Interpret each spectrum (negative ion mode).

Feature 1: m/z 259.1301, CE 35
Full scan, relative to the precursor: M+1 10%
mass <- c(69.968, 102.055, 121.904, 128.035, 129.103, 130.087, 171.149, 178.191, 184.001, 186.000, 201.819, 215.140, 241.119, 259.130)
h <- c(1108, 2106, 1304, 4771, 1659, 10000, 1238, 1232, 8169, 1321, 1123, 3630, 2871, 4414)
Ion C11H19N2O5-, likely [M-H]- of C11H20N2O5; structure open. Eluted at 6.0 min.
Fragment ions: 259.130: C11H19N2O5- precursor; 241.119: C11H17N2O4- loss of H2O; 215.140: C10H19N2O3- loss of CO2; 171.149: C9H19N2O- loss of C2O4; 130.087: C6H12NO2-; 129.103: C6H13N2O-; 128.035: C5H6NO3-; 102.055: C4H8NO2-
Possible structures for C11H20N2O5 [M-H]- (probability): 0.06 Isoleucylglutamate, CCC(C)C(N)C(=O)NC(CCC(=O)O)C(=O)O; 0.05 Leu-Glu, CC(C)CC(N)C(=O)NC(CCC(=O)O)C(=O)O; 0.89 other

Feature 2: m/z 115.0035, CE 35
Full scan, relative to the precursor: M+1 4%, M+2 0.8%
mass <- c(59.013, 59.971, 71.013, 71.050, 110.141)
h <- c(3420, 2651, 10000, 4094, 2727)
Composition C4H3O4-; not identified further. Eluted at 5.9 min.
Fragment ions: 71.013: C3H3O2- loss of CO2; 59.013: C2H3O2- loss of C2O2
Possible structures for C4H4O4 [M-H]- (probability): 0.20 Fumaric acid, O=C(O)C=CC(=O)O; 0.80 other

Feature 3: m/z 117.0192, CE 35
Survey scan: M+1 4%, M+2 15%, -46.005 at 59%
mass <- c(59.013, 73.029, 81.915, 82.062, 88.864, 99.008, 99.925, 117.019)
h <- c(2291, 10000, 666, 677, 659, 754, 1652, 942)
Composition C4H5O4-; not identified further. Eluted at 5.9 min.
Fragment ions: 117.019: C4H5O4- precursor; 99.008: C4H3O3- loss of H2O; 73.029: C3H5O2- loss of CO2; 59.013: C2H3O2- loss of C2H2O2

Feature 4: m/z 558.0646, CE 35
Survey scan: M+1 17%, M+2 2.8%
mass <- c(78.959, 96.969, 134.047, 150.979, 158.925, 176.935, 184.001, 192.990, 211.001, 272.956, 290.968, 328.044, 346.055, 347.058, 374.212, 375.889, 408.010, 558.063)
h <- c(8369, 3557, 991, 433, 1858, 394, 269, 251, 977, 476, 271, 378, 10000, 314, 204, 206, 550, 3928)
Adenosine 5'-diphosphoribose, C15H23N5O14P2, [M-H]-, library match (level 2). SMILES Nc1ncnc2c1ncn2C1OC(COP(=O)(O)OP(=O)(O)OCC2OC(O)C(O)C2O)C(O)C1O Alternative with the same formula: Nc1ncnc2c1ncn2C1OC(COP(=O)(O)OP(=O)(O)OCC(O)C(O)C(O)C=O)C(O)C1O. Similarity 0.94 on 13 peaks. Eluted at 5.9 min.
Fragment ions: 558.063: C15H22N5O14P2- precursor; 346.055: C10H13N5O7P-; 328.044: C10H11N5O6P-; 272.956: C5H7O9P2-; 211.001: C5H8O7P-; 192.990: C5H6O6P-; 150.979: C3H4O5P-; 134.047: C5H4N5-; 96.969: H2O4P-; 78.959: O3P-

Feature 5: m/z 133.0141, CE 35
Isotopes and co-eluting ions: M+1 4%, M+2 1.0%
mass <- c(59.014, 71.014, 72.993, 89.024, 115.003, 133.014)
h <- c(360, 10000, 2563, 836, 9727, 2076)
Composition C4H5O5-; not identified further. Eluted at 5.9 min.
Fragment ions: 133.014: C4H5O5- precursor; 115.003: C4H3O4- loss of H2O; 89.024: C3H5O3- loss of CO2; 72.993: C2HO3- loss of C2H4O2; 71.014: C3H3O2- loss of CH2O3

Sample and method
Sample origin: Vibrio cholerae
Acquired on: Thermo Fusion Orbitrap
This injection: material: bacterial cells; strain: N16961 background; method: hilic neg; factor: mutanat; sample source: Bacterial origin
Study: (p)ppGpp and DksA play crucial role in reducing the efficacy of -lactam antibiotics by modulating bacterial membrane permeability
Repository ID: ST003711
